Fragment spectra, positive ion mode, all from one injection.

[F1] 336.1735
(98.0962 999) (C6H12N+ (*C1CCN(C)CC1)),(99.0964 109),(241.1695 71) (C16H21N2+ (*CCc1ccc2[nH]cc(C3CCN(C)CC3)c2c1)),(96.0794 25),(305.1312 24),(242.1731 20)
Annotation: Best structure, with high confidence: naratriptan, CNS(=O)(=O)CCc1ccc2[nH]cc(C3CCN(C)CC3)c2c1 (C17H25N3O2S, [M+H]+). Estimated probability 0.90.
Ranked candidates for C17H25N3O2S [M+H]+: naratriptan, CNS(=O)(=O)CCc1ccc2[nH]cc(C3CCN(C)CC3)c2c1, p=0.90; CNS(=O)(=O)Cc1ccc2[nH]cc(CC3CCCCN3C)c2c1, p=0.03; not listed, p=0.07

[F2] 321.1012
(167.0159 999) (C8H7O2S+),(286.0640 777) (C14H12N3O2S+ (loss of H2O + NH3)),(304.0744 255) (C14H14N3O3S+ (loss of NH3)),(121.0634 197) (C6H7N3+•),(256.1077 142) (C14H14N3O2+ (loss of H3NOS)),(139.0501 128) (C6H7N2O2+),(150.0660 121) (C7H8N3O+),(287.0707 121),(120.0556 103) (C6H6N3+),(131.0602 85) (C8H7N2+),(168.0243 83),(103.0542 83) (C8H7+),(184.0424 55) (C8H10NO2S+),(240.1128 54) (C14H14N3O+ (loss of H3NO2S)),(166.0320 43) (C8H8NOS+),(305.0780 40),(169.0152 38),(148.0213 36),(222.1023 35),(149.0143 35),(258.0693 30),(111.0552 30)
Annotation: Ion formula C14H17N4O3S+; adduct and structure open. Estimated probability 1.00.

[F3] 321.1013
(167.0159 999) (C8H7O2S+),(286.0641 773) (C14H12N3O2S+ (loss of H2O + NH3)),(304.0746 243) (C14H14N3O3S+ (loss of NH3)),(121.0646 226) (C8H9O+),(256.1077 139) (C14H14N3O2+ (loss of H3NOS)),(139.0500 134) (C6H7N2O2+),(287.0671 123),(150.0660 122) (C7H8N3O+),(120.0556 99) (C6H6N3+),(131.0602 99) (C8H7N2+),(168.0192 84),(240.1129 49) (C14H14N3O+ (loss of H3NO2S)),(184.0424 49) (C8H10NO2S+),(166.0319 42) (C8H8NOS+),(169.0153 40),(305.0777 39),(148.0213 37),(149.0131 34),(103.0542 33),(111.0552 32),(222.1024 30),(258.0692 30)
Annotation: Ion formula C14H17N4O3S+; adduct and structure open. Estimated probability 1.00.

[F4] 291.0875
(274.0846 999) (C16H10N4O+•),(275.0877 165),(244.0866 155),(261.0892 111),(245.0938 98),(144.9272 73),(273.0769 27),(233.0944 25),(260.0809 23),(262.0926 21),(259.0737 20)
Annotation: C16H11N4O2+; most likely C16H10N4O2 as [M+H]+. No structure assigned. Estimated probability 0.90.

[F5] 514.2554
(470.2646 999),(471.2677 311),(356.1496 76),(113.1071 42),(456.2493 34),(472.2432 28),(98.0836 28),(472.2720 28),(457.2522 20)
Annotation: Unassigned.

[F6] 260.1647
(116.1071 999) (C6H14NO+),(183.0805 643) (C13H11O+ (loss of C3H11NO)),(98.0965 387) (C6H12N+),(157.0631 287),(155.0856 132) (C12H11+),(86.0966 114) (C5H12N+),(218.1176 103) (C13H16NO2+ (loss of C3H6)),(184.0801 95),(117.1080 64),(141.0701 48) (C11H9+),(165.0699 42) (C13H9+ (loss of C3H13NO2)),(158.0682 34),(99.0975 27),(129.0700 23),(145.0652 22),(100.1122 22),(132.1021 21)
Annotation: C16H22NO2+; most likely C16H21NO2 as [M+H]+. No structure assigned. Estimated probability 1.00.

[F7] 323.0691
(305.0587 999) (C17H10ClN4+ (loss of H2O)),(307.0558 249),(306.0618 181)
Annotation: Ion formula C17H12ClN4O+; adduct and structure open. Another ion of the same compound would help confirm this. Estimated probability 0.92.

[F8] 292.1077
(264.1124 999) (C16H14N3O+ (loss of CO)),(101.0593 190),(265.1156 158),(251.1284 158),(248.1216 66),(236.1175 56) (C15H14N3+ (loss of C2O2)),(91.0539 55) (C7H7+),(146.0596 44) (C9H8NO+),(179.0444 43),(274.0966 42) (C17H12N3O+ (loss of H2O)),(290.0918 31),(252.1319 30),(158.0595 29),(263.1033 29)
Annotation: C17H14N3O2+; most likely C17H13N3O2 as [M+H]+. No structure assigned. Estimated probability 0.74.

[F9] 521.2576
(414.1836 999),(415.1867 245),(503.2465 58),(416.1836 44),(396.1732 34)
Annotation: No confident match or formula.

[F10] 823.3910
(151.0749 999) (C9H11O2+),(763.3680 750) (C44H51N4O8+ (loss of C2H4O2)),(399.1650 679),(163.1112 568) (C11H15O+),(179.1061 547) (C11H15O2+),(680.3154 496) (C36H46N3O10+),(805.3788 495) (C46H53N4O9+ (loss of H2O)),(694.3305 468) (C37H48N3O10+),(98.0836 461),(123.0802 440) (C8H11O+),(398.1565 415),(764.3716 412),(353.1855 391) (C21H25N2O3+),(107.0853 354) (C8H11+),(101.1071 337) (C5H13N2+),(191.1061 328) (C12H15O2+),(806.3821 319),(95.0853 290) (C7H11+),(692.3163 268) (C37H46N3O10+),(695.3351 251) (C44H45N3O5+•),(99.0901 241),(97.0720 227)
Annotation: C46H55N4O10+; most likely C46H54N4O10 as [M+H]+. No structure assigned. Estimated probability 0.98.
Ranked candidates for C46H54N4O10 [M+H]+: Vinformide, CCC12CN3CCc4c([nH]c5ccccc45)C(C(=O)OC)(c4cc5c(cc4OC)N(C=O)C4C(O)(C(=O)OC)C(OC(C)=O)C6(CC)C=CCN7CCC54C76)CC(C3)C1O2, p=0.13; CCC1(O)CN2CCC34C(=Nc5ccccc53)C(C(=O)OC)(c3cc5c(cc3OC)N(C=O)C3C(O)(C(=O)OC)C(OC(C)=O)C6(CC)C=CCN7CCC53C76)CC(C2)C14, p=0.03; not listed, p=0.84

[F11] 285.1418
(86.0965 999) (C5H12N+),(212.0529 111) (C13H10NS+ (loss of C4H11N)),(87.0968 56),(254.0999 45) (C16H16NS+ (loss of CH5N)),(199.0452 31)
Annotation: C17H21N2S+; most likely C17H20N2S as [M+H]+. No structure assigned. Estimated probability 1.00.
Ranked candidates for C17H20N2S [M+H]+: promazine, CN(C)CCCN1c2ccccc2Sc2ccccc21, p=0.30; Promethazine, CC(CN1c2ccccc2Sc2ccccc21)N(C)C, p=0.23; Tienopramine, CN(C)CCCN1c2ccccc2C=Cc2sccc21, p=0.03; not listed, p=0.44

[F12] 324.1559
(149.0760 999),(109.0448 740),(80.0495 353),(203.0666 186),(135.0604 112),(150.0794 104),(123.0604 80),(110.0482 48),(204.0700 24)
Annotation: Not annotated.

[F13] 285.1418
(86.0965 999) (C5H12N+),(87.0968 57),(212.0530 41) (C13H10NS+ (loss of C4H11N)),(240.0843 34)
Annotation: C17H21N2S+; most likely C17H20N2S as [M+H]+. No structure assigned. Estimated probability 1.00.
Ranked candidates for C17H20N2S [M+H]+: promazine, CN(C)CCCN1c2ccccc2Sc2ccccc21, p=0.30; Promethazine, CC(CN1c2ccccc2Sc2ccccc21)N(C)C, p=0.23; Tienopramine, CN(C)CCCN1c2ccccc2C=Cc2sccc21, p=0.03; not listed, p=0.44

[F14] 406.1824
(151.0554 999),(388.1719 170) (C22H24F2NO3+ (loss of H2O)),(152.0588 100),(224.1082 91),(238.1239 84),(208.1133 80),(177.0710 65),(165.0711 55),(195.0817 47),(389.1750 47),(282.1501 46),(123.0606 35),(125.0398 28),(206.0973 28) (C12H13FNO+),(212.1084 28)
Annotation: [M+H]+ of C22H25F2NO4. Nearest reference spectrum Nebivolol, OC(CNCC(O)C1CCc2cc(F)ccc2O1)C1CCc2cc(F)ccc2O1; the fit is partial, so an isomer is as likely. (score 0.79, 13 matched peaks).

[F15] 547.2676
(292.1190 999) (C16H14N5O+),(266.1397 382) (C15H16N5+),(282.1347 241) (C15H16N5O+),(293.1258 173),(267.1429 59),(529.2567 46) (C27H30FN10O+ (loss of H2O)),(477.2142 43) (C24H26FN8O2+ (loss of C3H6N2)),(283.1378 37),(294.1342 29),(239.1289 24)
Annotation: Ion C27H32FN10O2+; neutral C27H31FN10O2, RDBE 17; structure open.

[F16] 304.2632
(219.1740 999) (C15H23O+ (loss of C5H11N)),(220.1774 165),(86.0963 157) (C5H12N+)
Annotation: C20H34NO+; most likely C20H33NO as [M+H]+. No structure assigned. Estimated probability 0.98.
Ranked candidates for C20H33NO [M+H]+: 2,6-ditert-butyl-4-(piperidin-1-ylmethyl)phenol, CC(C)(C)c1cc(CN2CCCCC2)cc(C(C)(C)C)c1O, p=0.30; 2,4-ditert-butyl-6-(piperidin-1-ylmethyl)phenol, CC(C)(C)c1cc(CN2CCCCC2)c(O)c(C(C)(C)C)c1, p=0.09; CC(C)(C)CC(C)(C)c1ccc(O)c(CN2CCCCC2)c1, p=0.04; not listed, p=0.57

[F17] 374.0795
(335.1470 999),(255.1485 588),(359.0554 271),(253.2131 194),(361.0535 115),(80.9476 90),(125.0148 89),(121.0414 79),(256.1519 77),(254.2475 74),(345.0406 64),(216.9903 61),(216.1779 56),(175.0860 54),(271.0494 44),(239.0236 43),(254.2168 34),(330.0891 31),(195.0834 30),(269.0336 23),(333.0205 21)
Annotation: No confident match or formula.

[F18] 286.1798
(102.0912 999) (C5H12NO+),(91.0541 946) (C7H7+),(178.1223 173) (C11H16NO+),(194.1172 136) (C11H16NO2+ (loss of C7H8)),(84.0807 95) (C5H10N+),(92.0575 70),(103.0920 56),(192.1380 42) (C12H18NO+ (loss of C6H6O)),(135.0851 37),(107.0490 35),(100.0756 25),(268.1732 21),(179.1259 21)
Annotation: C18H24NO2+; most likely C18H23NO2 as [M+H]+. No structure assigned. Estimated probability 0.90.
Ranked candidates for C18H23NO2 [M+H]+: 2-[benzyl(1-phenoxypropan-2-yl)amino]ethanol, CC(COc1ccccc1)N(CCO)Cc1ccccc1, p=0.13; not listed, p=0.87

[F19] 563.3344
(86.0966 999) (C5H12N+),(168.1749 409) (C11H22N+),(112.1123 259) (C7H14N+),(396.1668 229) (C20H22N5O4+),(397.2597 84) (C23H33N4O2+),(423.2392 76),(275.1505 76),(518.2764 75),(87.0974 59),(397.1700 53),(169.1782 44),(462.2133 32),(123.1171 26),(262.1437 23),(113.1155 23),(398.2629 22),(519.2809 22),(230.0926 20)
Annotation: [M+H]+ of C31H42N6O4; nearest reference O=C(Nc1ccc(NC(=O)c2ccc(OC3CC(C)(C)N(CC)C(C)(C)C3)cn2)cc1)Nc1cc(C(C)(C)C)on1, or a close isomer. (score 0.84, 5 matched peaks).

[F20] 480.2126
(315.0972 999) (C16H15N2O5+),(166.1225 679) (C10H16NO+),(148.1120 460) (C10H14N+),(359.1234 243) (C18H19N2O6+),(316.1004 167),(167.1259 70),(149.1129 47),(360.1266 47),(91.0543 35)
Annotation: [M+H]+, C26H29N3O6, COC(=O)C1=C(C)NC(C)=C(C(=O)OCCN(C)Cc2ccccc2)C1c1cccc([N+](=O)[O-])c1, Nicardipine [level 2] The spectrum does not separate it from COC(=O)C1=C(C)N=C(C)C(C(=O)OCCN(C)Cc2ccccc2)C1c1cccc([N+](=O)[O-])c1. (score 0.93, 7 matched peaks).

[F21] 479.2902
(433.2841 999) (C28H37N2O2+ (loss of CH2O2)),(363.2061 567) (C23H27N2O2+),(461.2789 327) (C29H37N2O3+ (loss of H2O)),(434.2874 284),(227.1540 159) (C15H19N2+),(197.0806 159) (C10H13O4+),(364.2093 123),(451.2947 106) (C28H39N2O3+ (loss of CO)),(462.2822 99),(439.2023 57),(435.2904 41),(452.2979 31),(89.0597 30),(123.9407 27),(190.9117 24),(383.1400 23),(133.0858 23),(107.9667 20)
Annotation: Best ion formula, uncertain: C29H39N2O4+. Estimated probability 0.80.

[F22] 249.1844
(233.1529 999) (C15H21O2+ (loss of CH4)),(225.0422 338),(227.0287 182),(81.0696 150) (C6H9+),(95.0852 107) (C7H11+),(234.1571 100),(226.0431 83),(153.0693 68),(109.1009 63) (C8H13+),(117.0907 53) (C6H13O2+),(95.0488 52) (C6H7O+),(115.0751 50) (C6H11O2+),(229.1300 50),(121.1006 49) (C9H13+),(135.1162 35),(233.0355 32),(191.1067 30),(191.1794 30),(229.0006 29),(97.0645 29),(215.1788 28),(109.9618 27)
Annotation: Ion formula C16H25O2+; adduct and structure open. Estimated probability 0.97.

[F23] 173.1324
(131.0855 999) (C10H11+ (loss of C3H6)),(158.1089 910) (C12H14+•),(145.1011 831) (C11H13+ (loss of C2H4)),(119.0855 350) (C9H11+ (loss of C4H6)),(144.0920 144),(143.0855 136) (C11H11+ (loss of C2H6)),(159.1148 116),(132.0888 106),(146.1045 98),(171.1168 87),(105.0699 87) (C8H9+ (loss of C5H8)),(117.0699 81) (C9H9+ (loss of C4H8)),(81.0699 74) (C6H9+ (loss of C7H8)),(157.0991 68),(133.0975 51),(129.0682 48),(93.0699 39),(91.0543 35),(120.0889 33),(156.0934 28),(130.0756 23)
Annotation: Ion formula C13H17+; adduct and structure open. Possibly formed in the source. Estimated probability 1.00.

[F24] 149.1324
(107.0854 999) (C8H11+ (loss of C3H6)),(93.0697 691) (C7H9+ (loss of C4H8)),(121.1010 638) (C9H13+ (loss of C2H4)),(105.0697 491) (C8H9+ (loss of C3H8)),(91.0529 278),(121.0338 193),(121.0646 123),(133.0646 104),(120.0909 103),(119.0853 103) (C9H11+ (loss of C2H6)),(123.0802 101),(81.0698 92) (C6H9+ (loss of C5H8)),(109.0637 86),(108.0887 80),(106.0745 70),(94.0731 67),(95.0854 63) (C7H11+ (loss of C4H6)),(95.0490 58),(131.0854 56),(122.1043 53),(107.0490 50),(108.0625 44)
Annotation: Ion formula C11H17+; adduct and structure open. Estimated probability 1.00.

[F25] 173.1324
(131.0853 999) (C10H11+ (loss of C3H6)),(145.1010 578) (C11H13+ (loss of C2H4)),(119.0854 344) (C9H11+ (loss of C4H6)),(157.0997 271),(158.1088 257) (C12H14+•),(133.0638 222),(105.0697 222) (C8H9+ (loss of C5H8)),(133.1010 219) (C10H13+ (loss of C3H4)),(147.1166 141) (C11H15+ (loss of C2H2)),(129.0675 138),(159.0779 119),(117.0697 117) (C9H9+ (loss of C4H8)),(91.0541 111) (C7H7+ (loss of C6H10)),(132.0846 110),(144.0909 105),(100.1120 105),(158.0724 100),(143.0841 96),(157.0646 85),(130.0727 82),(146.1062 68),(147.0802 68)
Annotation: Ion formula C13H17+; adduct and structure open. Estimated probability 1.00.

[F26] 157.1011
(142.0775 999) (C11H10+•),(141.0697 446) (C11H9+ (loss of CH4)),(131.0853 363) (C10H11+ (loss of C2H2)),(115.0541 301) (C9H7+ (loss of C3H6)),(143.0830 280),(129.0707 260),(91.0541 130) (C7H7+ (loss of C5H6)),(144.0932 92),(116.0572 91),(117.0697 82) (C9H9+ (loss of C3H4)),(155.0839 64),(128.0619 60),(130.0752 57),(105.0697 43) (C8H9+ (loss of C4H4)),(102.0911 39),(144.0567 29),(119.0854 20)
Annotation: Ion formula C12H13+; adduct and structure open. Estimated probability 1.00.
